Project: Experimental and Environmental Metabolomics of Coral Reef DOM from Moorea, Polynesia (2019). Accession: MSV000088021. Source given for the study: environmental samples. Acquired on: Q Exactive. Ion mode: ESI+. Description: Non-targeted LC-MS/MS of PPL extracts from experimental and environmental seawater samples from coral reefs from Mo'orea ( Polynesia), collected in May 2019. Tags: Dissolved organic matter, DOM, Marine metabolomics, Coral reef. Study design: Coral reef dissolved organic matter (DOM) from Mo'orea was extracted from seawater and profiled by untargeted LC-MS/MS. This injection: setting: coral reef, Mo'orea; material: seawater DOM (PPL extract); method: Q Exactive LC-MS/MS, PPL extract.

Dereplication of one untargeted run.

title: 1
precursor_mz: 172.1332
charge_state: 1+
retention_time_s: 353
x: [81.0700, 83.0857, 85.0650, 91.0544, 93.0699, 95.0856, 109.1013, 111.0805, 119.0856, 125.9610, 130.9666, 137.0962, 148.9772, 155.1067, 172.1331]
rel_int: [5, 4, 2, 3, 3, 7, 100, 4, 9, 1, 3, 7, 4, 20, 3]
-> Likely formula C9H14O2 ([M+NH4]+, ion C9H18NO2+).
Peak assignments: 81.0700 C6H9+ loss of C3H9NO2 | 95.0856 C7H11+ loss of C2H7NO2 | 109.1013 C8H13+ loss of CH5NO2 | 119.0856 C9H11+ loss of 2 H2O + NH3 | 137.0962 C9H13O+ loss of H2O + NH3 | 155.1067 C9H15O2+ loss of NH3 | 172.1331 C9H18NO2+ precursor

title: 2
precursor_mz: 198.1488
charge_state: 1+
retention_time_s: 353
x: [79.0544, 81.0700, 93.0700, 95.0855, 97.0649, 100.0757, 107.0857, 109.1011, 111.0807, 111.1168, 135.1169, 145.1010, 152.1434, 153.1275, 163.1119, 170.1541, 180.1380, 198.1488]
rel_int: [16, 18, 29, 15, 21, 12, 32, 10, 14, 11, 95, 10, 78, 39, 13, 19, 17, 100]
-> Composition C11H20NO2+; not identified further.
Peak assignments: 79.0544 C6H7+ loss of C5H13NO2 | 81.0700 C6H9+ loss of C5H11NO2 | 93.0700 C7H9+ loss of C4H11NO2 | 95.0855 C7H11+ loss of C4H9NO2 | 97.0649 C6H9O+ loss of C5H11NO | 100.0757 C5H10NO+ loss of C6H10O | 107.0857 C8H11+ loss of C3H9NO2 | 109.1011 C8H13+ loss of C3H7NO2 | 111.0807 C7H11O+ loss of C4H9NO | 111.1168 C8H15+ loss of C3H5NO2 | 135.1169 C10H15+ loss of CH5NO2 | 145.1010 C11H13+ loss of 2 H2O + NH3 | 152.1434 C10H18N+ loss of CH2O2 | 153.1275 C10H17O+ loss of CH3NO | 163.1119 C11H15O+ loss of H2O + NH3 | 170.1541 C10H20NO+ loss of CO | 180.1380 C11H18NO+ loss of H2O | 198.1488 C11H20NO2+ precursor

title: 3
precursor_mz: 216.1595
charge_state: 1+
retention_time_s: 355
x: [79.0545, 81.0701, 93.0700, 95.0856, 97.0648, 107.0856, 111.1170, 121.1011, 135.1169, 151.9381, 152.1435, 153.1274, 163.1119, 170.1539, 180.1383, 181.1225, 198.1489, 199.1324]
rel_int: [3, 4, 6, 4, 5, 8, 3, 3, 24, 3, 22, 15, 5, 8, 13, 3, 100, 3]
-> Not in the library, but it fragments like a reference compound (CCCC(C)CC(CN)CC(=O)O) offset by +27.9949 = +CO. Formula C11H21NO3, [M+H]+. Treat the relationship as a lead only.
Peak assignments: 79.0545 C6H7+ loss of C5H15NO3 | 81.0701 C6H9+ loss of C5H13NO3 | 93.0700 C7H9+ loss of C4H13NO3 | 95.0856 C7H11+ loss of C4H11NO3 | 97.0648 C6H9O+ loss of C5H13NO2 | 107.0856 C8H11+ loss of C3H11NO3 | 111.1170 C8H15+ loss of C3H7NO3 | 135.1169 C10H15+ loss of CH7NO3 | 152.1435 C10H18N+ loss of CH2O2 + H2O | 153.1274 C10H17O+ loss of CH5NO2 | 163.1119 C11H15O+ loss of 2 H2O + NH3 | 170.1539 C10H20NO+ loss of CH2O2 | 180.1383 C11H18NO+ loss of 2 H2O | 181.1225 C11H17O2+ loss of H2O + NH3 | 198.1489 C11H20NO2+ loss of H2O | 199.1324 C11H19O3+ loss of NH3

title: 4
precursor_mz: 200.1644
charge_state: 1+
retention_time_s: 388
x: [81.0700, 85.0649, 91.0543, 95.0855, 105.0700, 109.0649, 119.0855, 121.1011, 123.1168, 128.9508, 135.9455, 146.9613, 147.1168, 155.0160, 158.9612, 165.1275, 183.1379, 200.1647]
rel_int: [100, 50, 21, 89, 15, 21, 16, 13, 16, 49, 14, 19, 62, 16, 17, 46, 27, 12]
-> Composition C11H22NO2+; not identified further.
Peak assignments: 81.0700 C6H9+ loss of C5H13NO2 | 85.0649 C5H9O+ loss of C6H13NO | 91.0543 C7H7+ loss of C4H15NO2 | 95.0855 C7H11+ loss of C4H11NO2 | 105.0700 C8H9+ loss of C3H13NO2 | 109.0649 C7H9O+ loss of C4H13NO | 119.0855 C9H11+ loss of C2H11NO2 | 121.1011 C9H13+ loss of C2H9NO2 | 123.1168 C9H15+ loss of C2H7NO2 | 147.1168 C11H15+ loss of 2 H2O + NH3 | 165.1275 C11H17O+ loss of H2O + NH3 | 183.1379 C11H19O2+ loss of NH3 | 200.1647 C11H22NO2+ precursor

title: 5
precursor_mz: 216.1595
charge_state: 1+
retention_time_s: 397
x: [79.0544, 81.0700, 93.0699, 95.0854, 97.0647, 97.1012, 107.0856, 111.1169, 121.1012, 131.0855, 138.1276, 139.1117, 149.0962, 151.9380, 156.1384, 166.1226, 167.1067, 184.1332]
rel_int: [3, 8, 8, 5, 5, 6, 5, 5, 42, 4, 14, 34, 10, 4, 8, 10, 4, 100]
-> Likely formula C11H21NO3 ([M+H]+, ion C11H22NO3+). Class: Fatty Acyls.
Peak assignments: 81.0700 C6H9+ loss of C5H13NO3 | 93.0699 C7H9+ loss of C4H13NO3 | 95.0854 C7H11+ loss of C4H11NO3 | 97.0647 C6H9O+ loss of C5H13NO2 | 97.1012 C7H13+ loss of C4H9NO3 | 107.0856 C8H11+ loss of C3H11NO3 | 111.1169 C8H15+ loss of C3H7NO3 | 121.1012 C9H13+ loss of C2H9NO3 | 131.0855 C10H11+ loss of CH11NO3 | 138.1276 C9H16N+ loss of C2H6O3 | 139.1117 C9H15O+ loss of C2H7NO2 | 149.0962 C10H13O+ loss of CH9NO2 | 156.1384 C9H18NO+ loss of C2H4O2 | 166.1226 C10H16NO+ loss of CH6O2 | 167.1067 C10H15O2+ loss of CH7NO | 184.1332 C10H18NO2+ loss of CH4O

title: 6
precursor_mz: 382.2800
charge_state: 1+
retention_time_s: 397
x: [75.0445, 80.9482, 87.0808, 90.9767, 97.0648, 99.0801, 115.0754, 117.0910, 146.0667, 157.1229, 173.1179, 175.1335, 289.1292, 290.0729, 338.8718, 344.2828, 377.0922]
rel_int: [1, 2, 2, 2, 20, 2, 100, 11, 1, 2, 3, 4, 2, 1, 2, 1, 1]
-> Likely formula C18H36O7 ([M+NH4]+, ion C18H40NO7+). Class: Organooxygen compounds.
Ranked candidates for C18H36O7 [M+NH4]+: 0.07 CC(O)COC(C)COC(C)COC(C)COC(C)COCC1CO1 (in silico) | 0.04 CC(O)COC(C)COCC(C)OCC(C)OCC1COC(C)(C)O1 | 0.03 CC(=O)COCC(C)OCC(C)OCC(C)OCC(C)OCC(C)O (in silico) | 0.86 not listed
Peak assignments: 97.0648 C6H9O+ | 115.0754 C6H11O2+ | 117.0910 C6H13O2+

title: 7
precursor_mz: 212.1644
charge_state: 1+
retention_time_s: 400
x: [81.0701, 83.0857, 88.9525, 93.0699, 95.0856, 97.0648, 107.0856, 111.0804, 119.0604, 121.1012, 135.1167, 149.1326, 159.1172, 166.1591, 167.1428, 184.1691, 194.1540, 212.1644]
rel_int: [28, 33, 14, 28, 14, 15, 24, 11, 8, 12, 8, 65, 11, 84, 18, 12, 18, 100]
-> Composition C12H22NO2+; not identified further.
Peak assignments: 81.0701 C6H9+ loss of C6H13NO2 | 83.0857 C6H11+ loss of C6H11NO2 | 93.0699 C7H9+ loss of C5H13NO2 | 95.0856 C7H11+ loss of C5H11NO2 | 97.0648 C6H9O+ loss of C6H13NO | 107.0856 C8H11+ loss of C4H11NO2 | 111.0804 C7H11O+ loss of C5H11NO | 121.1012 C9H13+ loss of C3H9NO2 | 135.1167 C10H15+ loss of C2H7NO2 | 149.1326 C11H17+ loss of CH5NO2 | 159.1172 C12H15+ loss of 2 H2O + NH3 | 166.1591 C11H20N+ loss of CH2O2 | 167.1428 C11H19O+ loss of CH3NO | 184.1691 C11H22NO+ loss of CO | 194.1540 C12H20NO+ loss of H2O | 212.1644 C12H22NO2+ precursor

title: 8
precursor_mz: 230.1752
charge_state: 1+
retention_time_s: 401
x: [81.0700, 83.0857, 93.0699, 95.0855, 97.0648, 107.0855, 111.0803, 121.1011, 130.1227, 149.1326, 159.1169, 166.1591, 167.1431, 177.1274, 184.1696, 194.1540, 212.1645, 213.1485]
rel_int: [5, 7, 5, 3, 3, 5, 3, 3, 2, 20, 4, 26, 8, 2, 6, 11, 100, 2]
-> Likely formula C12H23NO3 ([M+H]+, ion C12H24NO3+).
Ranked candidates for C12H23NO3 [M+H]+: 0.21 12-amino-12-oxododecanoic acid, NC(=O)CCCCCCCCCCC(=O)O (in silico) | 0.79 not listed
Peak assignments: 81.0700 C6H9+ loss of C6H15NO3 | 83.0857 C6H11+ loss of C6H13NO3 | 93.0699 C7H9+ loss of C5H15NO3 | 107.0855 C8H11+ loss of C4H13NO3 | 149.1326 C11H17+ loss of CH7NO3 | 166.1591 C11H20N+ loss of CH2O2 + H2O | 167.1431 C11H19O+ loss of CH5NO2 | 184.1696 C11H22NO+ loss of CH2O2 | 194.1540 C12H20NO+ loss of 2 H2O | 212.1645 C12H22NO2+ loss of H2O

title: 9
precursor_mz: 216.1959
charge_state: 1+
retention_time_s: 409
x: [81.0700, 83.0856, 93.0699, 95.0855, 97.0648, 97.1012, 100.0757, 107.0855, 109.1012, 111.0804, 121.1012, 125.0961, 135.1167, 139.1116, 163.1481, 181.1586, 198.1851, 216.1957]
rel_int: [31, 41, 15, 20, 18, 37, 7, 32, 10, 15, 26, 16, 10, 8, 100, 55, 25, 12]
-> Composition C12H26NO2+; not identified further.
Peak assignments: 81.0700 C6H9+ loss of C6H17NO2 | 83.0856 C6H11+ loss of C6H15NO2 | 93.0699 C7H9+ loss of C5H17NO2 | 95.0855 C7H11+ loss of C5H15NO2 | 97.0648 C6H9O+ loss of C6H17NO | 97.1012 C7H13+ loss of C5H13NO2 | 100.0757 C5H10NO+ loss of C7H16O | 107.0855 C8H11+ loss of C4H15NO2 | 109.1012 C8H13+ loss of C4H13NO2 | 111.0804 C7H11O+ loss of C5H15NO | 121.1012 C9H13+ loss of C3H13NO2 | 135.1167 C10H15+ loss of C2H11NO2 | 139.1116 C9H15O+ loss of C3H11NO | 163.1481 C12H19+ loss of 2 H2O + NH3 | 181.1586 C12H21O+ loss of H2O + NH3 | 198.1851 C12H24NO+ loss of H2O | 216.1957 C12H26NO2+ precursor

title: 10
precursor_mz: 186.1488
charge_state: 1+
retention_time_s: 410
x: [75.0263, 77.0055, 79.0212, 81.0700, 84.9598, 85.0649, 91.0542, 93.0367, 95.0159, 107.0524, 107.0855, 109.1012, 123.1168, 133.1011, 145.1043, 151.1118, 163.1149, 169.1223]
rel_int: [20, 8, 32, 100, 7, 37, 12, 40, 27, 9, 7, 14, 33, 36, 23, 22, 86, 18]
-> Likely formula C10H16O2 ([M+NH4]+, ion C10H20NO2+).
Peak assignments: 81.0700 C6H9+ loss of C4H11NO2 | 85.0649 C5H9O+ loss of C5H11NO | 91.0542 C7H7+ loss of C3H13NO2 | 107.0855 C8H11+ loss of C2H9NO2 | 109.1012 C8H13+ loss of C2H7NO2 | 123.1168 C9H15+ loss of CH5NO2 | 133.1011 C10H13+ loss of 2 H2O + NH3 | 151.1118 C10H15O+ loss of H2O + NH3 | 169.1223 C10H17O2+ loss of NH3

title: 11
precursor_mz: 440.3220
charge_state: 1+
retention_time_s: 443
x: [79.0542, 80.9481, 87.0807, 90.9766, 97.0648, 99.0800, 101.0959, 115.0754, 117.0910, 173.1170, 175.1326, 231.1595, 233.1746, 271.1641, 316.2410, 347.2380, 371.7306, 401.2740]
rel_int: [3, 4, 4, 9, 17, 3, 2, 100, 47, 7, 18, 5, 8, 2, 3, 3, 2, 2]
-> Likely formula C21H42O8 ([M+NH4]+, ion C21H46NO8+). Class: Organooxygen compounds.
Ranked candidates for C21H42O8 [M+NH4]+: 0.13 CC(O)COC(C)COC(C)COC(C)COC(C)COC(C)COCC1CO1 (in silico) | 0.87 not listed
Peak assignments: 97.0648 C6H9O+ | 115.0754 C6H11O2+ | 117.0910 C6H13O2+ | 173.1170 C9H17O3+ | 175.1326 C9H19O3+ | 231.1595 C12H23O4+ | 233.1746 C12H25O4+

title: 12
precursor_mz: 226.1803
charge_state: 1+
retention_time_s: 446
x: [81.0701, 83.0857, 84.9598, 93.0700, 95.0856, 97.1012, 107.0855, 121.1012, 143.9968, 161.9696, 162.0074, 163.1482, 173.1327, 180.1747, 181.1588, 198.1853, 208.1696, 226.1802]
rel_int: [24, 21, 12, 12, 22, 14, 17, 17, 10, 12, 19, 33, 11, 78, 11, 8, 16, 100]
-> Composition C13H24NO2+; not identified further.
Peak assignments: 81.0701 C6H9+ loss of C7H15NO2 | 83.0857 C6H11+ loss of C7H13NO2 | 93.0700 C7H9+ loss of C6H15NO2 | 95.0856 C7H11+ loss of C6H13NO2 | 97.1012 C7H13+ loss of C6H11NO2 | 107.0855 C8H11+ loss of C5H13NO2 | 121.1012 C9H13+ loss of C4H11NO2 | 163.1482 C12H19+ loss of CH5NO2 | 173.1327 C13H17+ loss of 2 H2O + NH3 | 180.1747 C12H22N+ loss of CH2O2 | 181.1588 C12H21O+ loss of CH3NO | 198.1853 C12H24NO+ loss of CO | 208.1696 C13H22NO+ loss of H2O | 226.1802 C13H24NO2+ precursor

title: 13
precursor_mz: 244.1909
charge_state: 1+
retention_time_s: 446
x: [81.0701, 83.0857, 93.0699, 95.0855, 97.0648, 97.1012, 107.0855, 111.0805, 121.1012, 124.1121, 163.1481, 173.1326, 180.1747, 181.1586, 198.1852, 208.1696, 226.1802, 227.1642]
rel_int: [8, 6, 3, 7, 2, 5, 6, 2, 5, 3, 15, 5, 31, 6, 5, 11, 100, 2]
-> Likely formula C13H25NO3 ([M+H]+, ion C13H26NO3+). Class: Fatty Acyls.
Ranked candidates for C13H25NO3 [M+H]+: 0.21 13-amino-13-oxotridecanoic acid, NC(=O)CCCCCCCCCCCC(=O)O (in silico) | 0.79 not listed
Peak assignments: 81.0701 C6H9+ loss of C7H17NO3 | 83.0857 C6H11+ loss of C7H15NO3 | 95.0855 C7H11+ loss of C6H15NO3 | 97.1012 C7H13+ loss of C6H13NO3 | 107.0855 C8H11+ loss of C5H15NO3 | 121.1012 C9H13+ loss of C4H13NO3 | 163.1481 C12H19+ loss of CH7NO3 | 173.1326 C13H17+ loss of H9NO3 | 180.1747 C12H22N+ loss of CH2O2 + H2O | 181.1586 C12H21O+ loss of CH5NO2 | 198.1852 C12H24NO+ loss of CH2O2 | 208.1696 C13H22NO+ loss of 2 H2O | 226.1802 C13H24NO2+ loss of H2O

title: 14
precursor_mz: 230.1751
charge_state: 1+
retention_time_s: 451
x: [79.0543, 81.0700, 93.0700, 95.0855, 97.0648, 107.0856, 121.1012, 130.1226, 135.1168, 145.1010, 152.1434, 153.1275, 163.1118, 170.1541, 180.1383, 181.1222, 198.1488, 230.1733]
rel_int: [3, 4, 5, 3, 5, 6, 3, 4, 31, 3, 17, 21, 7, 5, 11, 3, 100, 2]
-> Likely formula C12H23NO3 ([M+H]+, ion C12H24NO3+). Class: Fatty Acyls.
Peak assignments: 81.0700 C6H9+ loss of C6H15NO3 | 93.0700 C7H9+ loss of C5H15NO3 | 97.0648 C6H9O+ loss of C6H15NO2 | 107.0856 C8H11+ loss of C4H13NO3 | 135.1168 C10H15+ loss of C2H9NO3 | 152.1434 C10H18N+ loss of C2H6O3 | 153.1275 C10H17O+ loss of C2H7NO2 | 163.1118 C11H15O+ loss of CH9NO2 | 170.1541 C10H20NO+ loss of C2H4O2 | 180.1383 C11H18NO+ loss of CH6O2 | 198.1488 C11H20NO2+ loss of CH4O | 230.1733 C12H24NO3+ precursor

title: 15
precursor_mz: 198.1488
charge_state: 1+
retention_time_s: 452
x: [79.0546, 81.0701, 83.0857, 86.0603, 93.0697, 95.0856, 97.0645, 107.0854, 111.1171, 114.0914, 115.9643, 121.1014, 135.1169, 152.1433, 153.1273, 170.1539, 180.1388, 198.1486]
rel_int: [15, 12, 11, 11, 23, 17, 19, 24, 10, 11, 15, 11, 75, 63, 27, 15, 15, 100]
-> Composition C11H20NO2+; not identified further.
Peak assignments: 79.0546 C6H7+ loss of C5H13NO2 | 81.0701 C6H9+ loss of C5H11NO2 | 83.0857 C6H11+ loss of C5H9NO2 | 86.0603 C4H8NO+ loss of C7H12O | 93.0697 C7H9+ loss of C4H11NO2 | 95.0856 C7H11+ loss of C4H9NO2 | 97.0645 C6H9O+ loss of C5H11NO | 107.0854 C8H11+ loss of C3H9NO2 | 111.1171 C8H15+ loss of C3H5NO2 | 114.0914 C6H12NO+ loss of C5H8O | 121.1014 C9H13+ loss of C2H7NO2 | 135.1169 C10H15+ loss of CH5NO2 | 152.1433 C10H18N+ loss of CH2O2 | 153.1273 C10H17O+ loss of CH3NO | 170.1539 C10H20NO+ loss of CO | 180.1388 C11H18NO+ loss of H2O | 198.1486 C11H20NO2+ precursor

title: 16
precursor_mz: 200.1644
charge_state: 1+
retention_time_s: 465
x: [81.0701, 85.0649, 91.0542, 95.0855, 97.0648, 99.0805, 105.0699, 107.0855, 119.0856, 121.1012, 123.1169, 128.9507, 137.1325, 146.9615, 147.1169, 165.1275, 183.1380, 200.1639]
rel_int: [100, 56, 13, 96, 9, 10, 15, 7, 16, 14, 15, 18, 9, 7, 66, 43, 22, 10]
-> Composition C11H22NO2+; not identified further.
Peak assignments: 81.0701 C6H9+ loss of C5H13NO2 | 85.0649 C5H9O+ loss of C6H13NO | 91.0542 C7H7+ loss of C4H15NO2 | 95.0855 C7H11+ loss of C4H11NO2 | 97.0648 C6H9O+ loss of C5H13NO | 99.0805 C6H11O+ loss of C5H11NO | 105.0699 C8H9+ loss of C3H13NO2 | 107.0855 C8H11+ loss of C3H11NO2 | 119.0856 C9H11+ loss of C2H11NO2 | 121.1012 C9H13+ loss of C2H9NO2 | 123.1169 C9H15+ loss of C2H7NO2 | 137.1325 C10H17+ loss of CH5NO2 | 147.1169 C11H15+ loss of 2 H2O + NH3 | 165.1275 C11H17O+ loss of H2O + NH3 | 183.1380 C11H19O2+ loss of NH3 | 200.1639 C11H22NO2+ precursor

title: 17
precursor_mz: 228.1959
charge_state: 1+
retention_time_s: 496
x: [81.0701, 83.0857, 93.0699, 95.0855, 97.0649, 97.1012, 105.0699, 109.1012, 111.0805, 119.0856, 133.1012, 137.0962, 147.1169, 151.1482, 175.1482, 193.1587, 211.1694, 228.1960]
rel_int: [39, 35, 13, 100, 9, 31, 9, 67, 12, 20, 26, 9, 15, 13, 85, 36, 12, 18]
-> Composition C13H26NO2+; not identified further. Class: Fatty Acyls.
Peak assignments: 81.0701 C6H9+ loss of C7H17NO2 | 83.0857 C6H11+ loss of C7H15NO2 | 93.0699 C7H9+ loss of C6H17NO2 | 95.0855 C7H11+ loss of C6H15NO2 | 97.0649 C6H9O+ loss of C7H17NO | 97.1012 C7H13+ loss of C6H13NO2 | 105.0699 C8H9+ loss of C5H17NO2 | 109.1012 C8H13+ loss of C5H13NO2 | 111.0805 C7H11O+ loss of C6H15NO | 119.0856 C9H11+ loss of C4H15NO2 | 133.1012 C10H13+ loss of C3H13NO2 | 147.1169 C11H15+ loss of C2H11NO2 | 151.1482 C11H19+ loss of C2H7NO2 | 175.1482 C13H19+ loss of 2 H2O + NH3 | 193.1587 C13H21O+ loss of H2O + NH3 | 211.1694 C13H23O2+ loss of NH3 | 228.1960 C13H26NO2+ precursor

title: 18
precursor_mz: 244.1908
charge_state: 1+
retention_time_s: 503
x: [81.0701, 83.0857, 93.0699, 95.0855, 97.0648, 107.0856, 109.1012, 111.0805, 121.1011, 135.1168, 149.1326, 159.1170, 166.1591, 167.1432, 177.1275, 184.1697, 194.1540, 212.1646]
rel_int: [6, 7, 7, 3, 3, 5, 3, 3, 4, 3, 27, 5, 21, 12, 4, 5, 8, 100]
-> Likely formula C13H25NO3 ([M+H]+, ion C13H26NO3+). Class: Fatty Acyls.
Peak assignments: 81.0701 C6H9+ loss of C7H17NO3 | 83.0857 C6H11+ loss of C7H15NO3 | 93.0699 C7H9+ loss of C6H17NO3 | 107.0856 C8H11+ loss of C5H15NO3 | 149.1326 C11H17+ loss of C2H9NO3 | 159.1170 C12H15+ loss of CH11NO3 | 166.1591 C11H20N+ loss of C2H6O3 | 167.1432 C11H19O+ loss of C2H7NO2 | 184.1697 C11H22NO+ loss of C2H4O2 | 194.1540 C12H20NO+ loss of CH6O2 | 212.1646 C12H22NO2+ loss of CH4O

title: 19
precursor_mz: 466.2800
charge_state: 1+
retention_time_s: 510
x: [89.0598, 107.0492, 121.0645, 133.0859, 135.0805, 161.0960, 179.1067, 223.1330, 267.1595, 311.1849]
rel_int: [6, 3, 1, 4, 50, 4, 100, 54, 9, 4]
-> Likely formula C25H36O7 ([M+NH4]+, ion C25H40NO7+).
Ranked candidates for C25H36O7 [M+NH4]+: 0.21 CC(C)(c1ccc(OCCOCCO)cc1)c1ccc(OCCOCCOCCO)cc1 (in silico) | 0.79 not listed
Peak assignments: 135.0805 C9H11O+ | 179.1067 C11H15O2+ | 223.1330 C13H19O3+ | 267.1595 C15H23O4+ loss of C10H17NO3

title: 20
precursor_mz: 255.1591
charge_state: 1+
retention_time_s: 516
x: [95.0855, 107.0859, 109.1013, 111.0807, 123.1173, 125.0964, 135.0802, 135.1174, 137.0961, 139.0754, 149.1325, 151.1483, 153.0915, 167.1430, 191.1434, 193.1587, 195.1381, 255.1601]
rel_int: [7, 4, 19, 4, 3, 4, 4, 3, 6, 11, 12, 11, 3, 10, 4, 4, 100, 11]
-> Composition C14H23O4+; not identified further.
Peak assignments: 95.0855 C7H11+ loss of C7H12O4 | 109.1013 C8H13+ loss of C6H10O4 | 111.0807 C7H11O+ loss of C7H12O3 | 125.0964 C8H13O+ loss of C6H10O3 | 135.0802 C9H11O+ loss of C5H12O3 | 137.0961 C9H13O+ loss of C5H10O3 | 139.0754 C8H11O2+ loss of C6H12O2 | 149.1325 C11H17+ loss of C3H6O4 | 151.1483 C11H19+ loss of C3H4O4 | 167.1430 C11H19O+ loss of C3H4O3 | 193.1587 C13H21O+ loss of CH2O3 | 195.1381 C12H19O2+ loss of C2H4O2 | 255.1601 C14H23O4+ precursor

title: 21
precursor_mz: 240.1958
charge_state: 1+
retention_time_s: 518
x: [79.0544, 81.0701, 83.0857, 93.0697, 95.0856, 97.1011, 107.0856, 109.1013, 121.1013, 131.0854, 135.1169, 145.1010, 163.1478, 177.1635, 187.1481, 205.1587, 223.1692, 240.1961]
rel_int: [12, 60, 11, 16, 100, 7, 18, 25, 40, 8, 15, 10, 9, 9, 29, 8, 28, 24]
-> Composition C14H26NO2+; not identified further.
Peak assignments: 79.0544 C6H7+ loss of C8H19NO2 | 81.0701 C6H9+ loss of C8H17NO2 | 83.0857 C6H11+ loss of C8H15NO2 | 93.0697 C7H9+ loss of C7H17NO2 | 95.0856 C7H11+ loss of C7H15NO2 | 97.1011 C7H13+ loss of C7H13NO2 | 107.0856 C8H11+ loss of C6H15NO2 | 109.1013 C8H13+ loss of C6H13NO2 | 121.1013 C9H13+ loss of C5H13NO2 | 131.0854 C10H11+ loss of C4H15NO2 | 135.1169 C10H15+ loss of C4H11NO2 | 145.1010 C11H13+ loss of C3H13NO2 | 163.1478 C12H19+ loss of C2H7NO2 | 177.1635 C13H21+ loss of CH5NO2 | 187.1481 C14H19+ loss of 2 H2O + NH3 | 205.1587 C14H21O+ loss of H2O + NH3 | 223.1692 C14H23O2+ loss of NH3 | 240.1961 C14H26NO2+ precursor

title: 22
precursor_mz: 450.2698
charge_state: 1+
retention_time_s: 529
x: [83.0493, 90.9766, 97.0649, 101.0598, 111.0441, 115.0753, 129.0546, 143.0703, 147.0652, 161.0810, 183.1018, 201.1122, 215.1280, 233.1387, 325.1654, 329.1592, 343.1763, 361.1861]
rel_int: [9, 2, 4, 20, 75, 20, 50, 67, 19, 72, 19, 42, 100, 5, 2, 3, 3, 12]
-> Likely formula C21H36O9 ([M+NH4]+, ion C21H40NO9+).
Peak assignments: 83.0493 C5H7O+ | 101.0598 C5H9O2+ | 111.0441 C6H7O2+ | 115.0753 C6H11O2+ | 129.0546 C6H9O3+ | 143.0703 C7H11O3+ | 147.0652 C6H11O4+ | 161.0810 C7H13O4+ | 183.1018 C10H15O3+ | 201.1122 C10H17O4+ | 215.1280 C11H19O4+ | 233.1387 C11H21O5+ | 361.1861 C17H29O8+ loss of C4H11NO

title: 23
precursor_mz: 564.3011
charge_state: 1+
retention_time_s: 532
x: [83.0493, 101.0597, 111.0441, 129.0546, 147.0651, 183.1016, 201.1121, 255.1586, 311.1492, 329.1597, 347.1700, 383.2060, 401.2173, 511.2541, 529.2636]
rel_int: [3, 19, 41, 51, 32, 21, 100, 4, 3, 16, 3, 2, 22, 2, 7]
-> Likely formula C26H42O12 ([M+NH4]+, ion C26H46NO12+). Class: Carboxylic acids and derivatives.
Ranked candidates for C26H42O12 [M+NH4]+: 0.18 O=C(O)CCCCC(=O)OCCCCOC(=O)CCCCC(=O)OCCCCOC(=O)CCCCC(=O)O (in silico) | 0.82 not listed
Peak assignments: 101.0597 C5H9O2+ | 111.0441 C6H7O2+ | 129.0546 C6H9O3+ | 147.0651 C6H11O4+ | 183.1016 C10H15O3+ | 201.1121 C10H17O4+ | 255.1586 C14H23O4+ | 329.1597 C16H25O7+ | 401.2173 C20H33O8+ loss of C6H13NO4 | 529.2636 C26H41O11+ loss of H2O + NH3

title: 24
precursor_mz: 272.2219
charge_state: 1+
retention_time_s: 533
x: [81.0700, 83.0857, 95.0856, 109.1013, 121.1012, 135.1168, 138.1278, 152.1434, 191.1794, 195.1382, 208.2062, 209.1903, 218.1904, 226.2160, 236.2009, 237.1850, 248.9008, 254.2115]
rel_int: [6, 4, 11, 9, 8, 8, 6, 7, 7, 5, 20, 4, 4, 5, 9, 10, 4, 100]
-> Likely formula C15H29NO3 ([M+H]+, ion C15H30NO3+).
Ranked candidates for C15H29NO3 [M+H]+: 0.16 15-amino-15-oxopentadecanoic acid, NC(=O)CCCCCCCCCCCCCC(=O)O (in silico) | 0.84 not listed
Peak assignments: 81.0700 C6H9+ loss of C9H21NO3 | 83.0857 C6H11+ loss of C9H19NO3 | 95.0856 C7H11+ loss of C8H19NO3 | 109.1013 C8H13+ loss of C7H17NO3 | 121.1012 C9H13+ loss of C6H17NO3 | 135.1168 C10H15+ loss of C5H15NO3 | 138.1278 C9H16N+ loss of C6H14O3 | 152.1434 C10H18N+ loss of C5H12O3 | 191.1794 C14H23+ loss of CH7NO3 | 195.1382 C12H19O2+ loss of C3H11NO | 208.2062 C14H26N+ loss of CH2O2 + H2O | 209.1903 C14H25O+ loss of CH5NO2 | 218.1904 C15H24N+ loss of 3 H2O | 226.2160 C14H28NO+ loss of CH2O2 | 236.2009 C15H26NO+ loss of 2 H2O | 237.1850 C15H25O2+ loss of H2O + NH3 | 254.2115 C15H28NO2+ loss of H2O

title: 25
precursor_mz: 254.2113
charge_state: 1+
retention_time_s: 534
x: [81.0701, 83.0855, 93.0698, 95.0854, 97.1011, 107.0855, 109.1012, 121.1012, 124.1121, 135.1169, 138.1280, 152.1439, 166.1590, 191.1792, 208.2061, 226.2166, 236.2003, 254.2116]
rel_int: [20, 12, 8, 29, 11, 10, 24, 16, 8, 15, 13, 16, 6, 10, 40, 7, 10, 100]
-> Composition C15H28NO2+; not identified further.
Peak assignments: 81.0701 C6H9+ loss of C9H19NO2 | 83.0855 C6H11+ loss of C9H17NO2 | 93.0698 C7H9+ loss of C8H19NO2 | 95.0854 C7H11+ loss of C8H17NO2 | 97.1011 C7H13+ loss of C8H15NO2 | 107.0855 C8H11+ loss of C7H17NO2 | 109.1012 C8H13+ loss of C7H15NO2 | 121.1012 C9H13+ loss of C6H15NO2 | 124.1121 C8H14N+ loss of C7H14O2 | 135.1169 C10H15+ loss of C5H13NO2 | 138.1280 C9H16N+ loss of C6H12O2 | 152.1439 C10H18N+ loss of C5H10O2 | 166.1590 C11H20N+ loss of C4H8O2 | 191.1792 C14H23+ loss of CH5NO2 | 208.2061 C14H26N+ loss of CH2O2 | 226.2166 C14H28NO+ loss of CO | 236.2003 C15H26NO+ loss of H2O | 254.2116 C15H28NO2+ precursor

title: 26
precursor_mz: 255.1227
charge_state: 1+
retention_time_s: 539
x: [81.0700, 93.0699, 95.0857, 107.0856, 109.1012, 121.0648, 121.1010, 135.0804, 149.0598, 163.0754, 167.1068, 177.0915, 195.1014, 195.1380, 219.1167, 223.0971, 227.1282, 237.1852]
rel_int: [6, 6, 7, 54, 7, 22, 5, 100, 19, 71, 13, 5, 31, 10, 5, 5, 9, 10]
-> Composition C13H19O5+; not identified further.
Peak assignments: 81.0700 C6H9+ loss of C7H10O5 | 93.0699 C7H9+ loss of C6H10O5 | 95.0857 C7H11+ loss of C6H8O5 | 107.0856 C8H11+ loss of C5H8O5 | 109.1012 C8H13+ loss of C5H6O5 | 121.0648 C8H9O+ loss of C5H10O4 | 121.1010 C9H13+ loss of C4H6O5 | 135.0804 C9H11O+ loss of C4H8O4 | 149.0598 C9H9O2+ loss of C4H10O3 | 163.0754 C10H11O2+ loss of C3H8O3 | 167.1068 C10H15O2+ loss of C3H4O3 | 177.0915 C11H13O2+ loss of C2H6O3 | 195.1014 C11H15O3+ loss of C2H4O2 | 223.0971 C12H15O4+ loss of CH4O | 227.1282 C12H19O4+ loss of CO

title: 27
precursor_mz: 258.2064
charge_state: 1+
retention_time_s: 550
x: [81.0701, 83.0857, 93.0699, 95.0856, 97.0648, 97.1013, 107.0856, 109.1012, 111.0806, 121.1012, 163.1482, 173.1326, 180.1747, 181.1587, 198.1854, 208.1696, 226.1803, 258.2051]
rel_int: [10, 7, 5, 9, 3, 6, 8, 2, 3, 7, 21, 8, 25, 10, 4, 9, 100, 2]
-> Likely formula C14H27NO3 ([M+H]+, ion C14H28NO3+).
Ranked candidates for C14H27NO3 [M+H]+: 0.09 COC(=O)CCCCCCCCCCCC(N)=O (in silico) | 0.03 14-amino-14-oxotetradecanoic acid, NC(=O)CCCCCCCCCCCCC(=O)O (in silico) | 0.88 not listed
Peak assignments: 81.0701 C6H9+ loss of C8H19NO3 | 83.0857 C6H11+ loss of C8H17NO3 | 93.0699 C7H9+ loss of C7H19NO3 | 95.0856 C7H11+ loss of C7H17NO3 | 97.1013 C7H13+ loss of C7H15NO3 | 107.0856 C8H11+ loss of C6H17NO3 | 121.1012 C9H13+ loss of C5H15NO3 | 163.1482 C12H19+ loss of C2H9NO3 | 173.1326 C13H17+ loss of CH11NO3 | 180.1747 C12H22N+ loss of C2H6O3 | 181.1587 C12H21O+ loss of C2H7NO2 | 208.1696 C13H22NO+ loss of CH6O2 | 226.1803 C13H24NO2+ loss of CH4O | 258.2051 C14H28NO3+ precursor

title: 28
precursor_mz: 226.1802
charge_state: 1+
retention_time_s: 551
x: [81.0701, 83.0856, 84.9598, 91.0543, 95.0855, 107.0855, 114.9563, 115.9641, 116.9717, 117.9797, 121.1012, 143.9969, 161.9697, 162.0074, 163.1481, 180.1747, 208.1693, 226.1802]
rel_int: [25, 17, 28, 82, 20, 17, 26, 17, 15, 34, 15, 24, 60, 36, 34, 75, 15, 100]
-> Composition C13H24NO2+; not identified further.
Peak assignments: 81.0701 C6H9+ loss of C7H15NO2 | 83.0856 C6H11+ loss of C7H13NO2 | 91.0543 C7H7+ loss of C6H17NO2 | 95.0855 C7H11+ loss of C6H13NO2 | 107.0855 C8H11+ loss of C5H13NO2 | 121.1012 C9H13+ loss of C4H11NO2 | 163.1481 C12H19+ loss of CH5NO2 | 180.1747 C12H22N+ loss of CH2O2 | 208.1693 C13H22NO+ loss of H2O | 226.1802 C13H24NO2+ precursor

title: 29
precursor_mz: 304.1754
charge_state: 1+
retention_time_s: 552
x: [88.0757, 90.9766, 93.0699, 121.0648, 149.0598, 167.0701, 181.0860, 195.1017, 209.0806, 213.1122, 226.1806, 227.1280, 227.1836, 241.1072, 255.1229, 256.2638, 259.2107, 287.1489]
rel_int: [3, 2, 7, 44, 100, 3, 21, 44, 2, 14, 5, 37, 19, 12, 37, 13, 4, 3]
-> Likely formula C14H22O6 ([M+NH4]+, ion C14H26NO6+).
Peak assignments: 93.0699 C7H9+ | 121.0648 C8H9O+ loss of C6H17NO5 | 149.0598 C9H9O2+ loss of C5H17NO4 | 195.1017 C11H15O3+ loss of C3H11NO3 | 213.1122 C11H17O4+ loss of C3H9NO2 | 226.1806 C13H24NO2+ loss of CH2O4 | 227.1280 C12H19O4+ loss of C2H7NO2 | 241.1072 C12H17O5+ loss of C2H9NO | 255.1229 C13H19O5+ loss of CH7NO
